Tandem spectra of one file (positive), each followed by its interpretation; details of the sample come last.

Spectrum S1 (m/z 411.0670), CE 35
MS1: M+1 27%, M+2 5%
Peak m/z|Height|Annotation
134.060|100|C8H8NO+
135.063|2|
152.070|3|
278.014|6|C8H8NO10+
383.071|3|
-> Level 4: C16H15N2O11+. RT = 5.5 min

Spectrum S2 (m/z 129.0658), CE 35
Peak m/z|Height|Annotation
41.038|100|C3H5+ (C2H4N2O2 lost)
55.054|24|
55.934|29|
56.013|23|C2H2NO+ (C3H7NO lost)
58.065|37|C3H8N+ (C2HNO2 lost)
69.033|44|C4H5O+ (CH4N2O lost)
69.070|20|
84.044|25|C4H6NO+ (CH3NO lost)
86.060|34|C4H8NO+ (HNCO lost)
129.065|13|precursor
-> Formula C5H8N2O2, ion [M+H]+. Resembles 5,6-dihydro thymine (CC1CN=C(O)N=C1O) but not peak for peak; possibly an isomer. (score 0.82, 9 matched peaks). RT = 2.3 min

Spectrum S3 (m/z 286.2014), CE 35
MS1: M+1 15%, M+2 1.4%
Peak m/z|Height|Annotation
55.054|4|
60.081|8|C3H10N+
61.084|2|
85.028|100|C4H5O2+
86.031|36|
97.101|2|
228.131|2|
-> acylcarnitine; CAR 8:1; C15H27NO4; [M+H]+. Double-bond position and branching are not determined. RT = 7.2 min

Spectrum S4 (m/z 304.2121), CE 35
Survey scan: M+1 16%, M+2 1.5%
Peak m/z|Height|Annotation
55.054|24|C4H7+
67.054|6|C5H7+
79.054|6|C6H7+
81.070|4|C6H9+
83.085|13|C6H11+
97.101|36|C7H13+
107.085|10|C8H11+
125.096|20|C8H13O+
215.127|100|C11H19O4+ (C4H11NO lost)
304.211|18|precursor
-> Level 4: C15H30NO5+. RT = 6.5 min

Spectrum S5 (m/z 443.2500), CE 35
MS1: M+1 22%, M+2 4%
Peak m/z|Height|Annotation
70.065|5|C4H8N+
72.081|55|C4H10N+
86.096|13|C5H12N+
116.070|36|C5H10NO2+
156.102|3|
183.113|4|
201.123|100|C9H17N2O3+
215.139|10|C10H19N2O3+
229.118|53|C10H17N2O4+
328.186|11|C15H26N3O5+
-> C20H35N4O7+; most likely C20H34N4O7 as [M+H]+. No structure assigned. Confidence 1.00. RT = 6.5 min

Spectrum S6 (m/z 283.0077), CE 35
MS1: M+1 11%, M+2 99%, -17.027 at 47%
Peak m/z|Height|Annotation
89.059|18|
95.086|9|C7H11+
117.057|100|C8H7N+•
134.096|9|C9H12N+
143.073|43|C10H9N+•
145.052|14|C9H7NO+•
158.084|10|C10H10N2+•
169.052|11|C11H7NO+•
223.970|39|C9H7BrNO+ (C2H5NO lost)
265.981|21|C11H9BrNO2+ (NH3 lost)
-> C11H12BrN2O2+; most likely C11H11BrN2O2 as [M+H]+. No structure assigned. Confidence 0.98. RT = 6.7 min.
Candidates for C11H11BrN2O2 [M+H]+, with the chance of each: 25% 5-Bromo-tryptophan, NC(Cc1c[nH]c2ccc(Br)cc12)C(=O)O; 15% 2-amino-3-(6-bromo-1H-indol-3-yl)propanoic acid, NC(Cc1c[nH]c2cc(Br)ccc12)C(=O)O; 60% something else

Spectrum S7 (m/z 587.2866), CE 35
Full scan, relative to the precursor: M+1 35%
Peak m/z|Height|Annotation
164.070|5|C9H10NO2+
343.165|100|C19H23N2O4+
464.216|4|
465.225|4|C28H33O6+
587.286|9|precursor
-> C33H39N4O6+; most likely C33H38N4O6 as [M+H]+. No structure assigned. Confidence 0.95. RT = 7.3 min.
Candidates for C33H38N4O6 [M+H]+, with the chance of each: 13% C=CC1=C(C)C(Cc2[nH]c(C=C3N=C(CC4NC(=O)C(C)=C4C=C)C(C)=C3CCC(=O)O)c(CCC(=O)O)c2C)NC1=O (in silico); 87% something else

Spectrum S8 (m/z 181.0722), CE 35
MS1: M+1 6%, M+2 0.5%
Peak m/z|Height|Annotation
42.034|31|C2H4N+
67.029|100|C3H3N2+
69.044|42|C3H5N2+
83.060|13|C4H7N2+ (C3H2N2O2 lost)
108.055|25|C5H6N3+ (C2H3NO2 lost)
110.071|23|C5H8N3+ (C2HNO2 lost)
122.058|17|C5H6N4+•
137.082|17|C6H9N4+ (CO2 lost)
138.066|14|C6H8N3O+ (HNCO lost)
181.072|67|precursor
-> Neutral formula C7H8N4O2 ([M+H]+); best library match Theobromine, SMILES Cn1cnc2c1c(=O)[nH]c(=O)n2C. Isomers are not excluded. RT = 5.6 min

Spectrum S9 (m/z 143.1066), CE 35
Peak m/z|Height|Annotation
41.038|12|C3H5+
43.054|6|C3H7+
55.018|15|C3H3O+ (C5H12O lost)
55.054|100|C4H7+ (C4H8O2 lost)
56.057|19|
59.049|6|C3H7O+ (C5H8O lost)
69.070|6|C5H9+ (C3H6O2 lost)
83.085|43|C6H11+ (C2H4O2 lost)
97.101|9|C7H13+ (CH2O2 lost)
98.104|6|
-> Composition C8H15O2+; not identified further. Confidence 0.99. RT = 5.9 min.
Candidates for C8H14O2 [M+H]+, with the chance of each: 25% CCCC1CCCC(=O)O1; 11% Cyclohexylacetic acid, O=C(O)CC1CCCCC1; 6% gamma-Octanolactone, CCCCC1CCC(=O)O1; 58% something else

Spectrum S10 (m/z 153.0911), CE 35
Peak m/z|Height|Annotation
41.038|17|C3H5+
42.034|16|
43.018|100|C2H3O+
70.941|34|
70.958|39|
81.070|17|C6H9+ (C3H4O2 lost)
89.002|16|
91.054|20|C7H7+ (C2H6O2 lost)
93.070|38|C7H9+ (C2H4O2 lost)
111.080|27|C7H11O+ (C2H2O lost)
-> Composition C9H13O2+; not identified further. Confidence 0.93. RT = 7.0 min

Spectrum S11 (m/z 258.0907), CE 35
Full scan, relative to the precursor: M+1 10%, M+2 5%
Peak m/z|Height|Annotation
59.060|9|C2H7N2+
65.038|11|C5H5+
68.049|3|
85.076|23|C4H9N2+
92.049|100|C6H6N+
103.086|62|C4H11N2O+
108.044|83|C6H6NO+
110.060|13|C6H8NO+
156.011|69|C6H6NO2S+
258.091|7|precursor
-> C10H16N3O3S+; most likely C10H15N3O3S as [M+H]+. No structure assigned. Class: Benzene and substituted derivatives. Confidence 0.97. RT = 5.4 min

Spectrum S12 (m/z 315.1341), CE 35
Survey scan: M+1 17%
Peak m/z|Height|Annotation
79.054|22|C6H7+
81.070|74|C6H9+
85.065|100|C5H9O+
109.064|30|C7H9O+
127.075|32|C7H11O2+
148.075|30|C9H10NO+
161.071|81|C9H9N2O+
204.102|27|C12H14NO2+
243.112|89|C14H15N2O2+ (C3H4O2 lost)
315.134|72|precursor
-> C17H19N2O4+; most likely C17H18N2O4 as [M+H]+. No structure assigned. Confidence 0.78. RT = 8.2 min

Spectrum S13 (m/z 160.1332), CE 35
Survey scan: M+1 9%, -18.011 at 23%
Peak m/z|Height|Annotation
55.018|27|C3H3O+
55.054|100|C4H7+
57.070|8|C4H9+ (*CC(C)C)
69.070|13|C5H9+ (C3H9NO2 lost)
83.085|41|C6H11+ (C2H7NO2 lost)
97.101|40|C7H13+ (CH5NO2 lost)
124.112|22|C8H14N+ (2 H2O lost)
125.096|10|C8H13O+ (H2O + NH3 lost)
142.122|55|C8H16NO+ (H2O lost)
160.133|10|precursor
-> [M+H]+, C8H17NO2, CC(C)CC(CN)CC(=O)O, Pregabalin [level 2] Isomers are not excluded. RT = 5.9 min

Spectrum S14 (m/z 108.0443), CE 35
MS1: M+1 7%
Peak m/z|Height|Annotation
53.038|26|C4H5+ (C2HNO lost)
62.089|2|
80.049|100|C5H6N+ (CO lost)
108.044|46|precursor
-> Composition C6H6NO+; not identified further. May be an in-source fragment. Confidence 0.99. RT = 7.3 min

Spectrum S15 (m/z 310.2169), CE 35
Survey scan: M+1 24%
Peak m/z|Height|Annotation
57.033|19|C3H5O+
91.054|19|C7H7+
105.033|100|C7H5O+
105.070|12|C8H9+
117.070|11|C9H9+
159.117|5|C12H15+
195.117|5|C15H15+
219.117|6|
223.112|6|C16H15O+ (*C(C(=O)CC)(c1ccccc1)c1ccccc1)
265.158|31|C19H21O+ (C2H7N lost)
-> [M+H]+ of Methadone (C21H27NO); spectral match. c1(C(CC(C)N(C)C)(C(=O)CC)c2ccccc2)ccccc1. RT = 7.8 min

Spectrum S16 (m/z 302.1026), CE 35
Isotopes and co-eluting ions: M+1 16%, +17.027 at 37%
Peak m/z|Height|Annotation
67.054|10|C5H7+
134.060|10|C8H8NO+
136.076|20|C8H10NO+
162.055|100|C9H8NO2+
200.107|22|C13H14NO+
214.086|13|C13H12NO2+ (C3H4O3 lost)
228.102|29|C14H14NO2+ (C2H2O3 lost)
256.097|79|C15H14NO3+ (CH2O2 lost)
256.116|15|
302.102|42|precursor
-> C16H16NO5+; most likely C16H15NO5 as [M+H]+. No structure assigned. Confidence 0.77. RT = 7.3 min

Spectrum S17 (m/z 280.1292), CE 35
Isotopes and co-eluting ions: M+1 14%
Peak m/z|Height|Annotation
70.028|19|C3H4NO+
87.055|76|C3H7N2O+
91.054|100|C7H7+
103.054|37|C8H7+
120.080|94|C8H10N+
130.065|17|C9H8N+
131.049|17|C9H7O+
166.086|22|C9H12NO2+
175.086|50|C10H11N2O+
200.070|43|C12H10NO2+ (CH8N2O2 lost)
-> Formula C13H17N3O4, ion [M+H]+. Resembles asparaginyl-phenylalanine (NC(=O)CC(N)C(=O)NC(Cc1ccccc1)C(=O)O) but not peak for peak; possibly an isomer. RT = 5.7 min

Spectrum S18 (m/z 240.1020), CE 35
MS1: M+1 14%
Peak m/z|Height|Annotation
45.033|54|C2H5O+
46.037|10|
46.065|100|
53.993|5|
73.028|17|C3H5O2+
89.059|21|
102.909|5|
115.053|6|C9H7+
196.111|5|C14H14N+ (CO2 lost)
240.101|71|precursor
-> Level 4: C15H13NO2 | [M+H]+. RT = 5.3 min

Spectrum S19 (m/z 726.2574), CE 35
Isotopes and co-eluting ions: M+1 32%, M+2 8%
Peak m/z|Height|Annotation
102.055|44|C4H8NO2+
120.080|63|C8H10N+
159.076|46|C6H11N2O3+
166.086|64|C9H12NO2+
185.055|100|C7H9N2O4+
187.071|82|C7H11N2O4+
242.077|77|C9H12N3O5+
244.092|40|C9H14N3O5+
389.130|55|C14H21N4O9+
561.178|41|
-> C29H40N7O15+; most likely C29H39N7O15 as [M+H]+. No structure assigned. Confidence 0.94. RT = 6.1 min

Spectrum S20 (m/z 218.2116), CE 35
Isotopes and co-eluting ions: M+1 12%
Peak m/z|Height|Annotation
43.054|35|C3H7+
44.049|22|
55.934|19|
57.070|48|C4H9+
70.065|64|
88.075|81|
106.086|33|
114.971|19|
194.943|42|
218.211|100|precursor
-> Composition C12H28NO2+; not identified further. Confidence 1.00. RT = 7.2 min

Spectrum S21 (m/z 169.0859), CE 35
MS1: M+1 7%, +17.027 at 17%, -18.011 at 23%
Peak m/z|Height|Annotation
43.018|100|C2H3O+
55.934|36|
67.054|9|C5H7+
79.054|35|C6H7+ (C3H6O3 lost)
81.070|90|C6H9+ (C3H4O3 lost)
96.961|11|
109.064|77|C7H9O+ (C2H4O2 lost)
111.044|10|C6H7O2+ (C3H6O lost)
114.971|16|
123.080|25|C8H11O+ (CH2O2 lost)
-> Composition C9H13O3+; not identified further. Confidence 0.98. RT = 6.9 min.
Candidates for C9H12O3 [M+H]+, with the chance of each: 18% 3-methyl-2-(3-oxobutyl)-2H-furan-5-one, CC(=O)CCC1OC(=O)C=C1C; 6% CC(=O)CCC1=C(C)COC1=O (in silico); 5% 3,5-dimethyl-5-(2-oxopropyl)furan-2-one, CC(=O)CC1(C)C=C(C)C(=O)O1; 71% something else

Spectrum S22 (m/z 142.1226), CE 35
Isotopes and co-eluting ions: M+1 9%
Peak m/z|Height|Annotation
41.038|11|C3H5+
55.018|14|C3H3O+ (C5H13N lost)
55.054|100|C4H7+ (C4H9NO lost)
56.057|20|
59.049|6|C3H7O+ (C5H9N lost)
83.085|49|C6H11+ (C2H5NO lost)
97.101|14|C7H13+ (CH3NO lost)
98.104|10|
120.023|7|
125.115|11|
-> Composition C8H16NO+; not identified further. Confidence 1.00. RT = 5.9 min

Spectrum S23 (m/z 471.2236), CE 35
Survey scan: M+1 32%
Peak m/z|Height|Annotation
60.044|5|C2H6NO+
120.080|100|C8H10N+
159.076|5|C6H11N2O3+
177.087|14|C6H13N2O4+
207.112|3|
235.108|2|
267.149|25|C17H19N2O+
295.144|11|C18H19N2O2+
-> C24H31N4O6+; most likely C24H30N4O6 as [M+H]+. No structure assigned. Class: Polypeptides. Confidence 1.00. RT = 6.5 min.
Candidates for C24H30N4O6 [M+H]+, with the chance of each: 21% CC(NC(=O)C(CO)NC(=O)C(Cc1ccccc1)NC(=O)C(N)Cc1ccccc1)C(=O)O (in silico); 79% something else

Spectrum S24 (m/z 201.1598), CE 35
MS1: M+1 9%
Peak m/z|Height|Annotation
42.034|33|C2H4N+
55.054|99|C4H7+
55.934|14|
57.070|16|C4H9+
59.060|48|C2H7N2+
83.085|79|C6H11+
97.101|23|C7H13+
128.143|10|C8H18N+ (C2H3NO2 lost)
142.122|100|C8H16NO+ (C2H5NO lost)
201.160|44|precursor
-> Ion formula probably C10H21N2O2+. Confidence 0.89. RT = 6.3 min

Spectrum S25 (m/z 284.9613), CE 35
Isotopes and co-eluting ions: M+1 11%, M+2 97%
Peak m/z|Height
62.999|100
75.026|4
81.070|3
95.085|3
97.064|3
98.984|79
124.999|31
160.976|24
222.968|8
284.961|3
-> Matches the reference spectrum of Tris(2-chloroethyl) phosphate. Formula C6H12Cl3O4P, ion [M+H]+, structure P(=O)(OCCCl)(OCCCl)OCCCl. Isomers are not excluded. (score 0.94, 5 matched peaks). RT = 8.3 min

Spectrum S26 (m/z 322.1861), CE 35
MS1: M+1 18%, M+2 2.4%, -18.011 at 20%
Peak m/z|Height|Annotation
55.054|19|C4H7+
83.085|15|C6H11+
97.028|29|C5H5O2+
109.028|14|C6H5O2+
126.128|18|C8H16N+
142.123|46|C8H16NO+
154.123|100|C9H16NO+
184.133|21|C10H18NO2+
304.176|46|
322.187|14|precursor
-> C14H28NO7+; most likely C14H27NO7 as [M+H]+. No structure assigned. Confidence 0.95. RT = 5.9 min

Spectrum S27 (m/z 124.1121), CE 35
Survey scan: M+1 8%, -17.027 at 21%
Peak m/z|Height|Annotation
41.038|48|C3H5+ (C5H9N lost)
42.034|7|C2H4N+ (C6H10 lost)
57.070|94|C4H9+ (C4H5N lost)
68.049|100|C4H6N+ (C4H8 lost)
79.054|8|C6H7+ (C2H7N lost)
80.049|10|C5H6N+ (C3H8 lost)
81.070|5|C6H9+ (C2H5N lost)
82.065|8|C5H8N+ (C3H6 lost)
96.044|3|
124.112|58|precursor
-> Composition C8H14N+; not identified further. May be an in-source fragment. Confidence 0.99. RT = 5.9 min

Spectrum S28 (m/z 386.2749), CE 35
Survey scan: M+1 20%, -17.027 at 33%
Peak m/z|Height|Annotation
59.049|46|C3H7O+
87.044|12|C4H7O2+
89.059|100|C4H9O2+
101.059|10|C5H9O2+
103.075|21|C5H11O2+
133.086|52|C6H13O3+
147.101|20|C7H15O3+
177.112|6|C8H17O4+
191.128|6|C9H19O4+
369.247|5|C17H37O8+ (NH3 lost)
-> C17H40NO8+; most likely C17H36O8 as [M+NH4]+. No structure assigned. Confidence 0.99. RT = 7.1 min

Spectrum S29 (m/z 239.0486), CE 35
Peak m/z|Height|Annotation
43.018|16|C2H3O+
45.033|62|C2H5O+
75.026|100|C3H7S+
77.038|23|C6H5+
89.059|26|
93.036|67|
95.049|49|C6H7O+
105.044|10|C6H5N2+
131.060|16|C8H7N2+
144.044|10|C9H6NO+ (CH5NO2S lost)
-> C10H11N2O3S+; most likely C10H10N2O3S as [M+H]+. No structure assigned. Confidence 0.96. RT = 8.0 min.
Candidates for C10H10N2O3S [M+H]+, with the chance of each: 44% N-(5-methyl-1,2-oxazol-3-yl)benzenesulfonamide, Cc1cc(NS(=O)(=O)c2ccccc2)no1; 56% something else

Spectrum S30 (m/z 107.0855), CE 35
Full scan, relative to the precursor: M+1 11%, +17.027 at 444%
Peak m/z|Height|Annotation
41.038|7|C3H5+ (C5H6 lost)
45.033|23|
65.038|49|C5H5+ (C3H6 lost)
67.054|11|C5H7+ (C3H4 lost)
77.038|5|C6H5+ (C2H6 lost)
79.054|55|C6H7+ (C2H4 lost)
91.054|100|C7H7+ (CH4 lost)
95.049|11|
105.070|16|
107.085|36|precursor
-> Composition C8H11+; not identified further. Confidence 1.00. RT = 5.9 min

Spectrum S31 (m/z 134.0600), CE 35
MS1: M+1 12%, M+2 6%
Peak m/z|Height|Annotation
43.018|26|C2H3O+ (C6H5N lost)
56.965|16|
65.038|100|C5H5+ (C3H3NO lost)
74.937|7|
79.054|3|
92.948|3|
93.033|4|C6H5O+ (C2H3N lost)
111.044|21|
121.039|8|
134.060|42|precursor
-> Composition C8H8NO+; not identified further. Confidence 0.91. RT = 5.5 min

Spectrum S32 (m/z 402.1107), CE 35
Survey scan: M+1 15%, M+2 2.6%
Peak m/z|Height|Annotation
70.040|40|
73.028|5|C3H5O2+
85.028|12|C4H5O2+
113.023|6|C5H5O3+
127.035|31|
141.018|5|C6H5O4+
154.046|7|
188.062|4|
208.068|100|C10H8F2N3+
226.078|76|C10H10F2N3O+
-> C16H18F2N3O7+; most likely C16H17F2N3O7 as [M+H]+. No structure assigned. Confidence 0.96. RT = 6.6 min.
Candidates for C16H17F2N3O7 [M+H]+, with the chance of each: 22% O=C(O)C1OC(OC(Cn2cncn2)c2ccc(F)cc2F)C(O)C(O)C1O (in silico); 78% something else

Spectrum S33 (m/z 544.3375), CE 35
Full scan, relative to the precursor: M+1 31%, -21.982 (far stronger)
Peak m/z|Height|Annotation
86.096|16|C5H12N+
104.107|100|C5H14NO+
146.981|17|C2H5NaO4P+
184.073|7|
339.289|7|C21H39O3+
485.263|17|C23H43NaO7P+ (C3H9N lost)
544.336|13|precursor
-> Lipid LPC 18:1 (C26H52NO7P, [M+Na]+), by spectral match. The chain is known only by its carbons and double bonds. RT = 8.5 min

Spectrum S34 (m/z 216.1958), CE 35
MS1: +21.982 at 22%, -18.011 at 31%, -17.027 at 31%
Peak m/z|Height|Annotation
43.054|23|C3H7+
55.054|100|C4H7+
57.070|33|C4H9+
69.070|54|C5H9+
81.070|38|C6H9+
83.085|56|C6H11+
95.085|24|C7H11+
97.064|24|C6H9O+
97.101|29|C7H13+
163.148|28|C12H19+ (2 H2O + NH3 lost)
-> Composition C12H26NO2+; not identified further. Confidence 1.00. RT = 8.0 min

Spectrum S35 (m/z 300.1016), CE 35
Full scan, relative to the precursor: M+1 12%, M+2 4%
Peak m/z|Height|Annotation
59.060|9|C2H7N2+
65.038|34|C5H5+
85.076|8|C4H9N2+
93.033|16|C6H5O+
103.086|8|C4H11N2O+
108.044|51|C6H6NO+
134.060|100|C8H8NO+
162.066|8|C8H8N3O+
198.022|60|C8H8NO3S+
300.101|7|precursor
-> C12H18N3O4S+; most likely C12H17N3O4S as [M+H]+. No structure assigned. Confidence 0.91. RT = 6.2 min

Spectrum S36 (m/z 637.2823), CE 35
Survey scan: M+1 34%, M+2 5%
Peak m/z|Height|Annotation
102.055|15|C4H8NO2+
120.080|100|C8H10N+
141.065|19|C6H9N2O2+
159.076|33|C6H11N2O3+
187.071|34|C7H11N2O4+
235.108|10|C12H15N2O3+
261.123|8|C14H17N2O3+
279.170|20|C15H23N2O3+
359.119|20|C13H19N4O8+
506.188|18|
-> C28H41N6O11+; most likely C28H40N6O11 as [M+H]+. No structure assigned. Class: Polypeptides. Confidence 0.94. RT = 6.7 min

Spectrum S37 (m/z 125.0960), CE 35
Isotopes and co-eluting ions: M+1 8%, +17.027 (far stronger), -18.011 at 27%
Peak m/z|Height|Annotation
41.038|28|C3H5+ (C5H8O lost)
43.018|40|C2H3O+ (C6H10 lost)
55.018|43|C3H3O+ (C5H10 lost)
55.054|100|C4H7+ (C4H6O lost)
69.033|18|C4H5O+ (C4H8 lost)
79.054|21|C6H7+ (C2H6O lost)
81.070|14|C6H9+ (C2H4O lost)
83.049|18|C5H7O+ (C3H6 lost)
91.054|14|C7H7+ (CH6O lost)
125.096|24|precursor
-> Composition C8H13O+; not identified further. May be an in-source fragment. Confidence 0.99. RT = 5.9 min

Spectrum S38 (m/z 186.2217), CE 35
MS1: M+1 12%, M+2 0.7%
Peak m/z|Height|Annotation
41.038|21|
42.034|1|
44.049|3|
57.070|50|C4H9+ (*CCCC)
72.081|2|C4H10N+
74.096|23|C4H12N+
86.096|3|C5H12N+
128.143|3|C8H18N+ (*N(CCCC)CCCC)
130.159|50|C8H20N+ (*N(CCCC)CCCC)
186.221|100|precursor
-> Tributylamine, C12H27N, [M+H]+, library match (level 2). SMILES C(C)CCN(CCCC)CCCC. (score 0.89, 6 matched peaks). RT = 7.3 min

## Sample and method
Organism or sample type: Homo sapiens
Mass spectrometer: Thermo Orbitrap Fusion Lumos Tribrid
Study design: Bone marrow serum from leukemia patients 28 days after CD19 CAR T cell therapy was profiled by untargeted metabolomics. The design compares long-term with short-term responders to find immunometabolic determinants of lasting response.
Material: bone marrow serum
Time: day 28 after CAR T infusion
Clinical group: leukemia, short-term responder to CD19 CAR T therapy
Method: reversed-phase positive
Treatment: CD19 CAR T cell therapy
Project: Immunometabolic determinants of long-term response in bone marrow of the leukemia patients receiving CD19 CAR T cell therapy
